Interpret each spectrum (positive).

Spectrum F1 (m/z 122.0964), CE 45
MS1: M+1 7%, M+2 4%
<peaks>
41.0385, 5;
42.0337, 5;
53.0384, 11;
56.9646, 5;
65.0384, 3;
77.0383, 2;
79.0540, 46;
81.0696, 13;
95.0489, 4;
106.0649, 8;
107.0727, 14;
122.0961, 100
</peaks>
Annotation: Likely formula C8H11N ([M+H]+, ion C8H12N+). Class: Pyridines and derivatives. Confidence 0.98. It comes off at 767 s.
Ranked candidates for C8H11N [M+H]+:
  0.57 2,4,6-Trimethylpyridine, Cc1cc(C)nc(C)c1
  0.05 2,3,6-trimethylpyridine, Cc1ccc(C)c(C)n1
  0.38 other

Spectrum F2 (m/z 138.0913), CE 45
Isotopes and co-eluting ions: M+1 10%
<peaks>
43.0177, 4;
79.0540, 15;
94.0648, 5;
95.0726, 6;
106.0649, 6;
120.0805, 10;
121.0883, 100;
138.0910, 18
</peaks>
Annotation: Fragment formulas: 120.0805 C8H10N+, 106.0649 C7H8N+, 94.0648 C6H8N+, 79.0540 C6H7+. Ion formula C8H12NO+; adduct and structure open. Confidence 1.00. It comes off at 770 s.
Ranked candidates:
  0.17 2,4,6-Trimethylpyridine 1-oxide, Cc1cc(C)[n+]([O-])c(C)c1 as [M+H]+
  0.06 1-hydroxy-2,3,6-trimethylpyridin-1-ium, Cc1ccc(C)[n+](O)c1C as [M]+
  0.77 other

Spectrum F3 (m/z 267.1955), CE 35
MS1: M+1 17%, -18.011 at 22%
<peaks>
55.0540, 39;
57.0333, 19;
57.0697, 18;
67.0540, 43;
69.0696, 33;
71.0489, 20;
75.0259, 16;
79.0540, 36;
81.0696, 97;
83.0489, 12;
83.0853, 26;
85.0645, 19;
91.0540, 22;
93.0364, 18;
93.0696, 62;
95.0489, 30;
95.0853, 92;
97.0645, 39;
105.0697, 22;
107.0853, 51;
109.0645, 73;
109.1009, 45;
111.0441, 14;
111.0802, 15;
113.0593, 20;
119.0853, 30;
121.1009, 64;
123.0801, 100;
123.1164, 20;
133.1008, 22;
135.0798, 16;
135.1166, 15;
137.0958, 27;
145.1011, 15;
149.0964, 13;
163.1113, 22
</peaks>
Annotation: Fragment formulas: 123.0801 C8H11O+, 109.0645 C7H9O+, 95.0853 C7H11+, 81.0696 C6H9+. Ion formula C16H27O3+; adduct and structure open. Confidence 1.00. It comes off at 770 s.

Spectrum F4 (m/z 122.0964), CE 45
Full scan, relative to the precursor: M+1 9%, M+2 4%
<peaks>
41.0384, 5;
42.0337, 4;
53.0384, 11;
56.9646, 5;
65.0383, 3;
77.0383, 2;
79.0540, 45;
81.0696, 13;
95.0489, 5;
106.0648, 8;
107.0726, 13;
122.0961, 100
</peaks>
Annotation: Likely formula C8H11N ([M+H]+, ion C8H12N+). Class: Pyridines and derivatives. Confidence 0.98. It comes off at 771 s.
Ranked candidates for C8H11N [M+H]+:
  0.57 2,4,6-Trimethylpyridine, Cc1cc(C)nc(C)c1
  0.05 2,3,6-trimethylpyridine, Cc1ccc(C)c(C)n1
  0.38 other

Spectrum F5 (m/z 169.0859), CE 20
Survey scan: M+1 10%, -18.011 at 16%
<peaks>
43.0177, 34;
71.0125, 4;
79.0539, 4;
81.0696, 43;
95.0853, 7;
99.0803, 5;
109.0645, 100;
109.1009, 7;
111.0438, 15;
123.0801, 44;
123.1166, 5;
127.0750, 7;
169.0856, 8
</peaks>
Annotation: Ion formula C9H13O3+; adduct and structure open. Confidence 1.00. It comes off at 772 s.

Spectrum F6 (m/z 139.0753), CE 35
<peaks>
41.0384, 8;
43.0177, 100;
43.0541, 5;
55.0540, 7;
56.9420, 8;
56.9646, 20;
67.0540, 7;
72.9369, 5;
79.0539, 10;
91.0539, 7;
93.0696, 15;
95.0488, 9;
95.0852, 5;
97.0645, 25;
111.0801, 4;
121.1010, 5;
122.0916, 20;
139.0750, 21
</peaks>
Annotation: Fragment formulas: 97.0645 C6H9O+, 43.0177 C2H3O+. Likely formula C8H10O2 ([M+H]+, ion C8H11O2+). Confidence 0.93. It comes off at 774 s.
Ranked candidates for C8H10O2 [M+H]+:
  0.36 3-Acetyl-2,5-dimethylfuran, CC(=O)c1cc(C)oc1C
  0.04 2-Acetyl-3,5-dimethylfuran, CC(=O)c1oc(C)cc1C
  0.03 1-(4-methylfuran-2-yl)propan-2-one, CC(=O)Cc1cc(C)co1
  0.57 other

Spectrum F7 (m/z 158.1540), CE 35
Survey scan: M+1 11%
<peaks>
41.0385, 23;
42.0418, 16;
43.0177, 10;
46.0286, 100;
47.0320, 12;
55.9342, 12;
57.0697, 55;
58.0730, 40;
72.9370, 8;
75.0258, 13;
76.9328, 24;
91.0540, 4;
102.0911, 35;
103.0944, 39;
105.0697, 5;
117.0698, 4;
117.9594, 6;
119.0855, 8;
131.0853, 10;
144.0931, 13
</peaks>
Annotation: Likely formula C9H19NO ([M+H]+, ion C9H20NO+). Confidence 0.97. It comes off at 774 s.

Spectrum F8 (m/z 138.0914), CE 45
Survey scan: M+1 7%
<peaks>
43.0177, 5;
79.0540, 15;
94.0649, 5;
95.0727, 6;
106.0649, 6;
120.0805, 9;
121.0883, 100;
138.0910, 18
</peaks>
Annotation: Ion formula C8H12NO+; adduct and structure open. Confidence 1.00. It comes off at 775 s.
Ranked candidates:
  0.17 2,4,6-Trimethylpyridine 1-oxide, Cc1cc(C)[n+]([O-])c(C)c1 as [M+H]+
  0.06 1-hydroxy-2,3,6-trimethylpyridin-1-ium, Cc1ccc(C)[n+](O)c1C as [M]+
  0.77 other

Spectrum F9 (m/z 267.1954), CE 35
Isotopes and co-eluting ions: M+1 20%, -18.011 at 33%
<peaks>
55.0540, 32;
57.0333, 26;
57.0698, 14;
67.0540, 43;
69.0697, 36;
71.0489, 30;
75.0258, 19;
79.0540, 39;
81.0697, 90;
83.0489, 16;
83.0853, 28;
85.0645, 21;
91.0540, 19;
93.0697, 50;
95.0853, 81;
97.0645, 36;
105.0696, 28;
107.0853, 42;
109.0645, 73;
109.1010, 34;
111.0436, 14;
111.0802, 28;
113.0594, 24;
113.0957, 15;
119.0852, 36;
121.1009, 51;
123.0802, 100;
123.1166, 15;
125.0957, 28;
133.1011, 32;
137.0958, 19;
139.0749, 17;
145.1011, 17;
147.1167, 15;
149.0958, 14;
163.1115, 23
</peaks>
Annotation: Peaks explained: 123.0802 C8H11O+, 81.0697 C6H9+. Ion formula C16H27O3+; adduct and structure open. Confidence 1.00. It comes off at 775 s.

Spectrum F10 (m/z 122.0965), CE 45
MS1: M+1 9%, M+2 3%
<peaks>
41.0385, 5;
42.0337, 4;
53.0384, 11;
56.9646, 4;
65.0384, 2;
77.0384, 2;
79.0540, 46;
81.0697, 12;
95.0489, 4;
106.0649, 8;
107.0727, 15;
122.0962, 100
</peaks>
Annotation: Main product ions: 81.0697 C6H9+, 79.0540 C6H7+. Likely formula C8H11N ([M+H]+, ion C8H12N+). Class: Pyridines and derivatives. Confidence 0.98. It comes off at 776 s.
Ranked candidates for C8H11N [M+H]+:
  0.57 2,4,6-Trimethylpyridine, Cc1cc(C)nc(C)c1
  0.05 2,3,6-trimethylpyridine, Cc1ccc(C)c(C)n1
  0.38 other

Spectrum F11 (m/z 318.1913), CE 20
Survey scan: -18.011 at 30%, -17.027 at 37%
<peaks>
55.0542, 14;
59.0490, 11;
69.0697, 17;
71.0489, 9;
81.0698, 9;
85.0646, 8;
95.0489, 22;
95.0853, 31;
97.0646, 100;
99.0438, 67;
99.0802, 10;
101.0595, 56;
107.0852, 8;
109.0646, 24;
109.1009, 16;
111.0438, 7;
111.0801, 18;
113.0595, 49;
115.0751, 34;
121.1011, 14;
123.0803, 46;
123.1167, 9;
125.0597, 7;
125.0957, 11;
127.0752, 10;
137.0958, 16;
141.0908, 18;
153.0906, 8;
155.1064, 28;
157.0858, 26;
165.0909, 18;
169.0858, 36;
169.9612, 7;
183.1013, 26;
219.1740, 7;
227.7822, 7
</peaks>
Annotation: Peaks explained: 169.0858 C9H13O3+, 123.0803 C8H11O+, 113.0595 C6H9O2+, 101.0595 C5H9O2+, 99.0438 C5H7O2+, 97.0646 C6H9O+. Ion formula C15H28NO6+; adduct and structure open. Confidence 0.97. It comes off at 777 s.

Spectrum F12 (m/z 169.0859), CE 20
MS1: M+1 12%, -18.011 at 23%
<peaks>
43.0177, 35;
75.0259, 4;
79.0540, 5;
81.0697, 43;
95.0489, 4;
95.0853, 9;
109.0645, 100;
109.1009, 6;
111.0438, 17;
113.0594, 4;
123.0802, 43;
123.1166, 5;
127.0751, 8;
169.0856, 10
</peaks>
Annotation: Ion formula C9H13O3+; adduct and structure open. Confidence 1.00. It comes off at 777 s.

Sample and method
Organism or sample type: Homo sapiens
Acquired on: Thermo Orbitrap Fusion Lumos Tribrid
This injection: treatment: rapamycin (mTOR inhibitor); health: leukemia, short-term responder to CD19 CAR T therapy; material: CAR-T cells; method: reversed-phase positive mode; outcome: Short term responders
Dataset: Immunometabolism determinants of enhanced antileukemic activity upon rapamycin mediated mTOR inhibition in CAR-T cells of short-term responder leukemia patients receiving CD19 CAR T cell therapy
